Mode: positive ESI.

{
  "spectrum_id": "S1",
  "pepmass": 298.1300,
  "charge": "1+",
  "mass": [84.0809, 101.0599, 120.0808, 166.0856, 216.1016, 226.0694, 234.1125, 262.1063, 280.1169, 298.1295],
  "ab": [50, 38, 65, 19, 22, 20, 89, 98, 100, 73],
  "ann": ["C5H10N+", "C5H9O2+", "C8H10N+", "C9H12NO2+", "C13H14NO2+ (CH6O4 lost)", "", "C13H16NO3+ (CH2O2 + H2O lost)", "C14H16NO4+ (2 H2O lost)", "C14H18NO5+ (H2O lost)", "C14H20NO6+ precursor"]
}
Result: Ion C14H20NO6+, likely [M+H]+ of C14H19NO6; structure open. (p = 0.95). Elutes at 0.5 min.
Chance of each structure for C14H19NO6 [M+H]+: O=C(O)C(Cc1ccccc1)NCC1(O)OCC(O)C1O: 0.15; O=C(O)C(Cc1ccccc1)NCC(=O)C(O)C(O)CO: 0.13; something else: 0.72

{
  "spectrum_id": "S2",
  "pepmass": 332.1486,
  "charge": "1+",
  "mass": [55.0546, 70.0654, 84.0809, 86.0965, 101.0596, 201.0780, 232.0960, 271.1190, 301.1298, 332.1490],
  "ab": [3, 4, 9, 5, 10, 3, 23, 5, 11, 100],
  "ann": ["C4H7+", "C4H8N+", "C5H10N+", "C5H12N+", "C5H9O2+", "C12H11NO2+•", "C13H14NO3+", "C16H17NO3+•", "C17H19NO4+•", "C18H22NO5+ precursor"]
}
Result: Formula only (level 4): C18H21NO5, [M+H]+. Elutes at 0.5 min.

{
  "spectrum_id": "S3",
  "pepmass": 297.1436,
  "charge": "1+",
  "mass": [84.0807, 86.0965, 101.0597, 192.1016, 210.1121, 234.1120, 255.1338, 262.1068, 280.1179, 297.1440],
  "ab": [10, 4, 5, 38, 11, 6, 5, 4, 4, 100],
  "ann": ["C5H10N+", "C5H12N+", "C5H9O2+", "C11H14NO2+", "C11H16NO3+ (C3H5NO2 lost)", "C13H16NO3+ (CH5NO2 lost)", "C12H19N2O4+ (C2H2O lost)", "C14H16NO4+ (H2O + NH3 lost)", "C14H18NO5+ (NH3 lost)", "C14H21N2O5+ precursor"]
}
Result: Formula only (level 4): C14H20N2O5, [M+H]+. Elutes at 0.6 min.

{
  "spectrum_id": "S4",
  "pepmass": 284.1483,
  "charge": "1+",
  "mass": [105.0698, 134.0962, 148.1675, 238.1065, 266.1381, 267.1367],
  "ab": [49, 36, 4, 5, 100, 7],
  "ann": ["C8H9+", "C9H12N+", "", "C12H16NO4+ (C2H6O lost)", "C14H20NO4+ (H2O lost)", ""]
}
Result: Ion C14H22NO5+, likely [M+H]+ of C14H21NO5; structure open. (p = 0.97). Elutes at 0.7 min.
Chance of each structure for C14H21NO5 [M+H]+: 3,4,5,6-tetrahydroxy-2-(2-phenylethylamino)hexanal, O=CC(NCCc1ccccc1)C(O)C(O)C(O)CO: 0.14; OCC1OC(O)(CNCCc2ccccc2)C(O)C1O (in silico): 0.05; OC1COC(O)(CNCCc2ccccc2)C(O)C1O (in silico): 0.05; OCC1(O)OC(CNCCc2ccccc2)C(O)C1O: 0.03; something else: 0.73

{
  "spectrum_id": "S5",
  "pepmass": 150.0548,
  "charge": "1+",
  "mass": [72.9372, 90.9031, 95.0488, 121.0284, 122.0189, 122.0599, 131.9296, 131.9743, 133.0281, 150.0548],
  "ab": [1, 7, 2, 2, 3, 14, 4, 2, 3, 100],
  "ann": ["", "", "C6H7O+ (C2HNO lost)", "C7H5O2+ (CH3N lost)", "", "C7H8NO+ (CO lost)", "", "", "C8H5O2+ (NH3 lost)", "C8H8NO2+ precursor"]
}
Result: Ion formula C8H8NO2+; adduct and structure open. (p = 1.00). Elutes at 0.7 min.

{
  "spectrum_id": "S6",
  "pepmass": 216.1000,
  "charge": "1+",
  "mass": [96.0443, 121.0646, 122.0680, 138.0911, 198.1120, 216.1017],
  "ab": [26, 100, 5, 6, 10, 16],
  "ann": ["C5H6NO+", "C8H9O+ (C3H6NNaO lost)", "", "C8H12NO+ (C3H3NaO lost)", "", "C11H15NNaO2+ precursor"]
}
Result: Ion formula C11H15NNaO2+; adduct and structure open. Another ion of the same compound would help confirm this. (p = 0.92). Elutes at 0.7 min.

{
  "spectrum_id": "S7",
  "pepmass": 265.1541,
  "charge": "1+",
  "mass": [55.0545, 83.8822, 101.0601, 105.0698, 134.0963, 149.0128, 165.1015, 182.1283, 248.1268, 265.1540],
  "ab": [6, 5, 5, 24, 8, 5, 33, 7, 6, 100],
  "ann": ["C4H7+", "", "C5H9O2+", "C8H9+", "C9H12N+", "", "C9H13N2O+", "", "C14H18NO3+ (NH3 lost)", "C14H21N2O3+ precursor"]
}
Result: Ion formula probably C14H21N2O3+. (p = 0.60). Elutes at 0.7 min.

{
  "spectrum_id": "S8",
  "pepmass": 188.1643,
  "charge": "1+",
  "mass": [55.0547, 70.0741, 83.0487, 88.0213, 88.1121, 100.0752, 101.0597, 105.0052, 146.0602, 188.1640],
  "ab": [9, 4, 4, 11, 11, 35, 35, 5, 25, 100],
  "ann": ["C4H7+", "", "C5H7O+", "", "C5H14N+", "C5H10NO+ (C5H12O lost)", "C5H9O2+ (C5H13N lost)", "", "", "C10H22NO2+ precursor"]
}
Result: Ion C10H22NO2+, likely [M+H]+ of C10H21NO2; structure open. (p = 0.98). Elutes at 1.4 min.

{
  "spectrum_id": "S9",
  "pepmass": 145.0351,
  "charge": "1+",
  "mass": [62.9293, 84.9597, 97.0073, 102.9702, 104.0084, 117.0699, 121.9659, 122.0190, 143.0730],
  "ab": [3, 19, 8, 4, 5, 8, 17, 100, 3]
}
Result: Unassigned. Elutes at 1.5 min.

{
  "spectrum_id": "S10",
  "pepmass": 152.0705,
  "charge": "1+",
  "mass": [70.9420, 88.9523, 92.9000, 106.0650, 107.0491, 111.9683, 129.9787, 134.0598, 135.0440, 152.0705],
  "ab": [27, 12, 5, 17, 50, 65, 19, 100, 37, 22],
  "ann": ["", "", "", "C7H8N+ (CH2O2 lost)", "C7H7O+ (CH3NO lost)", "", "", "C8H8NO+ (H2O lost)", "C8H7O2+ (NH3 lost)", "C8H10NO2+ precursor"]
}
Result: Ion C8H10NO2+, likely [M+H]+ of C8H9NO2; structure open. (p = 0.98). Elutes at 1.7 min.
Chance of each structure for C8H9NO2 [M+H]+: Phenylglycine, NC(C(=O)O)c1ccccc1: 0.15; something else: 0.85

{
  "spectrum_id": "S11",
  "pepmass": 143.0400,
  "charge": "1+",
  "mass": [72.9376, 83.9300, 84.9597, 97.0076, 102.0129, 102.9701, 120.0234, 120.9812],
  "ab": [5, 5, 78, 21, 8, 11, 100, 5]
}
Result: Unknown. Elutes at 1.7 min.

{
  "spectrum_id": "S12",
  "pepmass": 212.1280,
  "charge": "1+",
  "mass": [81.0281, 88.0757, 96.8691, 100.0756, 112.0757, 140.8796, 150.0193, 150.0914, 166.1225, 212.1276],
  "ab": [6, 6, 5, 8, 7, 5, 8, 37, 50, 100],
  "ann": ["", "C4H10NO+", "", "C5H10NO+", "C6H10NO+", "", "", "C9H12NO+ (C2H6O2 lost)", "C10H16NO+ (CH2O2 lost)", "C11H18NO3+ precursor"]
}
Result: Ion formula C11H18NO3+; adduct and structure open. (p = 1.00). Elutes at 2.0 min.

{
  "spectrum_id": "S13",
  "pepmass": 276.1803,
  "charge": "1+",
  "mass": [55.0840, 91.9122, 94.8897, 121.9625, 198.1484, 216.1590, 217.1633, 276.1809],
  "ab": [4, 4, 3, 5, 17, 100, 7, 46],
  "ann": ["", "", "", "", "C11H20NO2+ (C2H6O3 lost)", "C11H22NO3+ (C2H4O2 lost)", "", "C13H26NO5+ precursor"]
}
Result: Ion C13H26NO5+, likely [M+H]+ of C13H25NO5; structure open. (p = 0.95). Elutes at 2.3 min.

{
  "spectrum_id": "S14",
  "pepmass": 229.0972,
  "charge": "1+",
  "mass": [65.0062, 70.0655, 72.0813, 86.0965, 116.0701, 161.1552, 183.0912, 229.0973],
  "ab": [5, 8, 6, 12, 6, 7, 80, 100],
  "ann": ["", "C4H8N+", "", "", "", "", "C12H11N2+ (CH2O2 lost)", "C13H13N2O2+ precursor"]
}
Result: Ion formula probably C13H13N2O2+. (p = 0.76). Elutes at 2.3 min.
Chance of each structure for C13H12N2O2 [M+H]+: CC1=NC(C(=O)O)Cc2c1[nH]c1ccccc21: 0.32; something else: 0.68

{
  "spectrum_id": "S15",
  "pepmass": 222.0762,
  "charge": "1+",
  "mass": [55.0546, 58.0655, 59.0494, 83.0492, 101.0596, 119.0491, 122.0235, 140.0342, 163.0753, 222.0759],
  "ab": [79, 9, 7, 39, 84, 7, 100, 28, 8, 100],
  "ann": ["C4H7+", "C3H8N+", "C3H7O+", "C5H7O+", "C5H9O2+", "C8H7O+", "C6H4NO2+", "C6H6NO3+ (C5H6O lost)", "C10H11O2+ (CHNO2 lost)", "C11H12NO4+ precursor"]
}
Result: Formula C11H11NO4 ([M+H]+), rings plus double bonds: 7. No structure assigned. Elutes at 2.3 min.

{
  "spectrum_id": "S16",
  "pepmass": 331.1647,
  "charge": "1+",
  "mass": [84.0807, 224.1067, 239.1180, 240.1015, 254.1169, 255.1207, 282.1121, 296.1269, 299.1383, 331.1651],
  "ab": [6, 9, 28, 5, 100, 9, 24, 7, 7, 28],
  "ann": ["C5H10N+", "C15H14NO+", "C15H15N2O+ (C3H8O3 lost)", "C15H14NO2+ (C3H9NO2 lost)", "C16H16NO2+ (C2H7NO2 lost)", "", "C17H16NO3+ (CH7NO lost)", "C18H18NO3+ (H2O + NH3 lost)", "C17H19N2O3+ (CH4O lost)", "C18H23N2O4+ precursor"]
}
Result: Ion formula probably C18H23N2O4+. (p = 0.62). Elutes at 2.4 min.

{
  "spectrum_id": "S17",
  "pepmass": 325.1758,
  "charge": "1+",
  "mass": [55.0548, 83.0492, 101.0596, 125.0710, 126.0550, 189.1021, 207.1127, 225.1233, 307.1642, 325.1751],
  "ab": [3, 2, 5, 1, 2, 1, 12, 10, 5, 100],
  "ann": ["C4H7+", "C5H7O+", "C5H9O2+", "C6H9N2O+", "C6H8NO2+", "C11H13N2O+", "C11H15N2O2+", "C11H17N2O3+", "C16H23N2O4+ (H2O lost)", "C16H25N2O5+ precursor"]
}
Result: C16H25N2O5+ fits the precursor and fragments; [M+H]+ of C16H24N2O5. Structure not assigned. Elutes at 2.4 min.

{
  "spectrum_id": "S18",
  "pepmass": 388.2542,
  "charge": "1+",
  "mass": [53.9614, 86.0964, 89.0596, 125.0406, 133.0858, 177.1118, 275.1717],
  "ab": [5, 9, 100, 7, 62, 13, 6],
  "ann": ["", "", "C4H9O2+ (*CCOCCO)", "", "C6H13O3+ (*CCOCCOCCO)", "C8H17O4+ (*CCOCCOCCOCCO)", ""]
}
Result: C16H34O9, seen as [M+NH4]+; assigned to Octaethylene glycol, OCCOCCOCCOCCOCCOCCOCCOCCO. Class: Organooxygen compounds. (p = 0.90). Elutes at 2.5 min.
Chance of each structure for C16H34O9 [M+NH4]+: Octaethylene glycol, OCCOCCOCCOCCOCCOCCOCCOCCO: 0.90; something else: 0.10

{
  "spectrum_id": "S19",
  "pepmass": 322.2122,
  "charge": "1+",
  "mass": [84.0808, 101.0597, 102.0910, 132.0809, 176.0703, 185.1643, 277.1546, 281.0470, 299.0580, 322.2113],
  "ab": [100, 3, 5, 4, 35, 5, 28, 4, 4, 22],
  "ann": ["C5H10N+", "", "C5H12NO+", "", "C10H10NO2+", "C10H21N2O+", "C15H21N2O3+ (C2H7N lost)", "", "", "C17H28N3O3+ precursor"]
}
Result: Ion C17H28N3O3+; neutral C17H27N3O3, RDBE 6; structure open. Elutes at 2.7 min.

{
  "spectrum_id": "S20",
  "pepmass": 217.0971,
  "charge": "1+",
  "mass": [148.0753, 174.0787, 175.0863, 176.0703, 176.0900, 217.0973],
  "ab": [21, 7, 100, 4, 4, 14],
  "ann": ["C9H10NO+ (C3H3NO lost)", "", "C10H11N2O+ (C2H2O lost)", "", "", "C12H13N2O2+ precursor"]
}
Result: Ion C12H13N2O2+; neutral C12H12N2O2, RDBE 8; structure open. Elutes at 2.8 min.

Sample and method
Species: Rattus norvegicus
Mass spectrometer: Q Exactive
Setting: site MI
Material: cecum
Extract: 50% MeOH
Method: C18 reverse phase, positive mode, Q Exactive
Dataset: CMI - SEED - Cecum Metabolomics
